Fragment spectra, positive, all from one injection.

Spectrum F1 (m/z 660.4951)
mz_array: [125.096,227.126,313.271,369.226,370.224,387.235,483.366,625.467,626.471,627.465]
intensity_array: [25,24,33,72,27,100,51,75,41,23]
Fragment formulas: 625.467 C36H65O8+, 387.235 C20H35O7+. The ion is C36H70NO9+. RT 500 s.

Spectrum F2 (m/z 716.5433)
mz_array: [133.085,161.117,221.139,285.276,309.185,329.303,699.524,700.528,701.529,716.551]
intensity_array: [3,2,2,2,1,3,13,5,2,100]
Assigned ions: 699.524 C36H75O12+, 329.303 C20H41O3+, 133.085 C6H13O3+. Likely formula C36H74O12 ([M+NH4]+, ion C36H78NO12+). Class: Organooxygen compounds. RT 435 s.
Chance of each structure for C36H74O12 [M+NH4]+: CCCCCCCCCCCCCCOCCOCCOCCOCCOCCOCCOCCOCCOCCOCCOCCO (0.52); other (0.48)

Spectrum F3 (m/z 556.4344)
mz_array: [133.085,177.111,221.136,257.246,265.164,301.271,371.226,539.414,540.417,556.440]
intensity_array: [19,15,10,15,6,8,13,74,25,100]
Likely formula C28H58O9 ([M+NH4]+, ion C28H62NO9+). Class: Organooxygen compounds. RT 397 s.
Chance of each structure for C28H58O9 [M+NH4]+: Octaethylene glycol monododecyl ether, CCCCCCCCCCCCOCCOCCOCCOCCOCCOCCOCCOCCO (0.46); other (0.54)

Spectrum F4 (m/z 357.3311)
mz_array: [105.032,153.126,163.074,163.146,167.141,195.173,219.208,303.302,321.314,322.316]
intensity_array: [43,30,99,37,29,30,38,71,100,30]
Main product ions: 321.314 C22H41O+, 303.302 C22H39+. Likely formula C22H44O3 ([M+H]+, ion C22H45O3+). Class: Fatty Acyls. RT 456 s.
Chance of each structure for C22H44O3 [M+H]+: 22-hydroxydocosanoate, O=C(O)CCCCCCCCCCCCCCCCCCCCCO (0.24); 9-hydroxydocosanoic acid, CCCCCCCCCCCCCC(O)CCCCCCCC(=O)O (0.08); other (0.68)

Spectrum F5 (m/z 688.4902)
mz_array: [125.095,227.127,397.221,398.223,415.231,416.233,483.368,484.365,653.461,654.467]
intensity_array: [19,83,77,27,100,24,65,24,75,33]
Fragments: 415.231 C21H35O8+, 227.127 C12H19O4+. The ion is C37H70NO10+. Class: Glycerolipids. RT 495 s.

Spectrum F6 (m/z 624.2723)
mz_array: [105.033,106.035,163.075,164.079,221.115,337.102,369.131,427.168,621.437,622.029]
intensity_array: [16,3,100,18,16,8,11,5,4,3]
Fragments: 369.131 C21H21O6+, 221.115 C13H17O3+, 163.075 C10H11O2+, 105.033 C7H5O+. Likely formula C34H38O10 ([M+NH4]+, ion C34H42NO10+). Class: Benzene and substituted derivatives. RT 417 s.

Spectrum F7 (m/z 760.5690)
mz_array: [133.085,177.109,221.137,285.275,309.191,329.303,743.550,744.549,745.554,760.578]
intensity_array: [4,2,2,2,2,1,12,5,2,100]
Fragments: 744.549 C37H78NO13+, 743.550 C38H79O13+, 285.275 C18H37O2+, 221.137 C10H21O5+, 177.109 C8H17O4+, 133.085 C6H13O3+. The ion is C38H82NO13+. Class: Organooxygen compounds. RT 433 s.

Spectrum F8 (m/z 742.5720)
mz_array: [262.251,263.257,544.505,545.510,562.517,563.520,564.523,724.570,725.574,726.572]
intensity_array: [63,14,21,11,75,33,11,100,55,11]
Fragments: 724.570 C42H78NO8+, 562.517 C36H68NO3+. Likely formula C42H79NO9 ([M+H]+, ion C42H80NO9+). Class: Sphingolipids. RT 552 s.

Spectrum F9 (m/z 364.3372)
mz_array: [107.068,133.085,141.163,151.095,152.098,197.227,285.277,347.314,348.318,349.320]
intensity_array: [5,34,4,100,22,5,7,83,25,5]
Fragments: 347.314 C20H43O4+, 151.095 C6H15O4+. Likely formula C20H42O4 ([M+NH4]+, ion C20H46NO4+). Class: Organooxygen compounds. RT 443 s.
Chance of each structure for C20H42O4 [M+NH4]+: 2-[2-(2-tetradecoxyethoxy)ethoxy]ethanol, CCCCCCCCCCCCCCOCCOCCOCCO (0.47); other (0.53)

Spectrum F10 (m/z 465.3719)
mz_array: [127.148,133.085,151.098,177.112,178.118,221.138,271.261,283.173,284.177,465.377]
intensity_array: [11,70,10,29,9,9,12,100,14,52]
Fragment formulas: 283.173 C12H27O7+, 271.261 C17H35O2+. Likely formula C25H52O7 ([M+H]+, ion C25H53O7+). Class: Organooxygen compounds. RT 406 s.
Chance of each structure for C25H52O7 [M+H]+: CCCCCCCCCCCCCOCCOCCOCCOCCOCCOCCO (0.21); CC(C)CCCCCCCCCCOCCOCCOCCOCCOCCOCCO (0.12); other (0.67)

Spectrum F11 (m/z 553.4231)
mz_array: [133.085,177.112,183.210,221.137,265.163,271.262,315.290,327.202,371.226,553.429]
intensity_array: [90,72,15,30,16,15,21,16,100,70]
Peaks explained: 371.226 C16H35O9+, 221.137 C10H21O5+, 177.112 C8H17O4+, 133.085 C6H13O3+. Likely formula C29H60O9 ([M+H]+, ion C29H61O9+). Class: Organooxygen compounds. RT 405 s.
Chance of each structure for C29H60O9 [M+H]+: CCCCCCCCCCCCCOCCOCCOCCOCCOCCOCCOCCOCCO (0.36); CC(C)CCCCCCCCCCOCCOCCOCCOCCOCCOCCOCCOCCO (0.05); other (0.59)

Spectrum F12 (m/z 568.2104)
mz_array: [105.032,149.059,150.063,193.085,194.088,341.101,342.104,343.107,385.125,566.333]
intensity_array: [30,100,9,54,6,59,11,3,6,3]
Assigned ions: 341.101 C19H17O6+, 149.059 C9H9O2+. Likely formula C30H30O10 ([M+NH4]+, ion C30H34NO10+). Class: Benzene and substituted derivatives. RT 359 s.
Chance of each structure for C30H30O10 [M+NH4]+: O=C(OCCOCCOC(=O)c1ccc(C(=O)OCCOCCOC(=O)c2ccccc2)cc1)c1ccccc1 (in silico) (0.13); O=C(OCCOCCOC(=O)c1ccccc1C(=O)OCCOCCOC(=O)c1ccccc1)c1ccccc1 (in silico) (0.07); other (0.80)

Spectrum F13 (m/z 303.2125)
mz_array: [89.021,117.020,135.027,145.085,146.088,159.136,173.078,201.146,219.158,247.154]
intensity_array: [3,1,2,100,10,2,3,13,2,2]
Fragments: 201.146 C11H21O3+, 145.085 C7H13O3+. Likely formula C16H30O5 ([M+H]+, ion C16H31O5+). Class: Fatty Acyls. RT 403 s.
Chance of each structure for C16H30O5 [M+H]+: dibutyl 2-butoxybutanedioate, CCCCOC(=O)CC(OCCCC)C(=O)OCCCC (0.50); bis(2-methylpropyl) 2-(2-methylpropoxy)butanedioate, CC(C)COC(=O)CC(OCC(C)C)C(=O)OCC(C)C (0.15); other (0.35)

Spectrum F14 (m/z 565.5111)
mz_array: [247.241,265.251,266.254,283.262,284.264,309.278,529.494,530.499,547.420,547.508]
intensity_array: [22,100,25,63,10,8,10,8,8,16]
Fragment formulas: 283.262 C18H35O2+, 265.251 C18H33O+. The ion is C36H69O4+. RT 465 s.

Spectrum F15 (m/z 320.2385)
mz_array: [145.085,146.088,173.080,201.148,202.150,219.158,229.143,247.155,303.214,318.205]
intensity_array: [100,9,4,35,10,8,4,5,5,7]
Likely formula C16H30O5 ([M+NH4]+, ion C16H34NO5+). RT 403 s.
Chance of each structure for C16H30O5 [M+NH4]+: dibutyl 2-butoxybutanedioate, CCCCOC(=O)CC(OCCCC)C(=O)OCCCC (0.45); dibutyl 2-butyl-2-hydroxybutanedioate, CCCCOC(=O)CC(O)(CCCC)C(=O)OCCCC (0.07); bis(2-methylpropyl) 2-(2-methylpropoxy)butanedioate, CC(C)COC(=O)CC(OCC(C)C)C(=O)OCC(C)C (0.04); other (0.44)

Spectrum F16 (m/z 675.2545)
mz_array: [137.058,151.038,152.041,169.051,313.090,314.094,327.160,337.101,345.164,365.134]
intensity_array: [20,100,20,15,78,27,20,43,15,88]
Fragment formulas: 313.090 C14H17O8+, 151.038 C8H7O3+, 137.058 C8H9O2+. Likely formula C34H42O14 ([M+H]+, ion C34H43O14+). Class: Lignan glycosides. RT 208 s.
Chance of each structure for C34H42O14 [M+H]+: COc1cc(CC(CO)C(CO)Cc2ccc(OC3OC(COC(=O)c4ccc(O)c(OC)c4)C(O)C(O)C3O)c(OC)c2)ccc1O (0.48); other (0.52)

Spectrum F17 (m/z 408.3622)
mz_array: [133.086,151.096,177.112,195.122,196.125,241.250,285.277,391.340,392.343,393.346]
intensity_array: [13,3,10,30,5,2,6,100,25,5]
Likely formula C22H46O5 ([M+NH4]+, ion C22H50NO5+). Class: Organooxygen compounds. RT 442 s.
Chance of each structure for C22H46O5 [M+NH4]+: 2-[2-[2-(2-tetradecoxyethoxy)ethoxy]ethoxy]ethanol, CCCCCCCCCCCCCCOCCOCCOCCOCCO (0.45); CCCCCCCCCCC(C)CCOCCOCCOCCOCCO (in silico) (0.03); other (0.52)

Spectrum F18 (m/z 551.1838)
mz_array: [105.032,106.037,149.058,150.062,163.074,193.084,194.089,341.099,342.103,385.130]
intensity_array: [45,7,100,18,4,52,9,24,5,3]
Fragment formulas: 341.099 C19H17O6+, 193.084 C11H13O3+, 149.058 C9H9O2+, 105.032 C7H5O+. Likely formula C30H30O10 ([M+H]+, ion C30H31O10+). Class: Benzene and substituted derivatives. RT 360 s.
Chance of each structure for C30H30O10 [M+H]+: O=C(OCCOCCOC(=O)c1ccccc1C(=O)OCCOCCOC(=O)c1ccccc1)c1ccccc1 (in silico) (0.22); other (0.78)

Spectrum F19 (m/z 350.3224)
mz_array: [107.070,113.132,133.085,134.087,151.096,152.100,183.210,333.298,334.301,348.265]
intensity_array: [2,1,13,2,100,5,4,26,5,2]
Assigned ions: 333.298 C19H41O4+, 151.096 C6H15O4+. Likely formula C19H40O4 ([M+NH4]+, ion C19H44NO4+). RT 416 s.
Chance of each structure for C19H40O4 [M+NH4]+: 2-[2-(2-tridecoxyethoxy)ethoxy]ethanol, CCCCCCCCCCCCCOCCOCCOCCO (0.10); 2-[2-[2-(11-methyldodecoxy)ethoxy]ethoxy]ethanol, CC(C)CCCCCCCCCCOCCOCCOCCO (0.04); other (0.86)

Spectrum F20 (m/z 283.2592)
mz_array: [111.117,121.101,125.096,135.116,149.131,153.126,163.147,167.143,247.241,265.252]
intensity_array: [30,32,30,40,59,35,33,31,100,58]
Assigned ions: 247.241 C18H31+, 149.131 C11H17+. The ion is C18H35O2+. RT 466 s.

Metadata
Sample origin: Homo sapiens
Mass spectrometer: maXis
Material: skin swab
Dataset: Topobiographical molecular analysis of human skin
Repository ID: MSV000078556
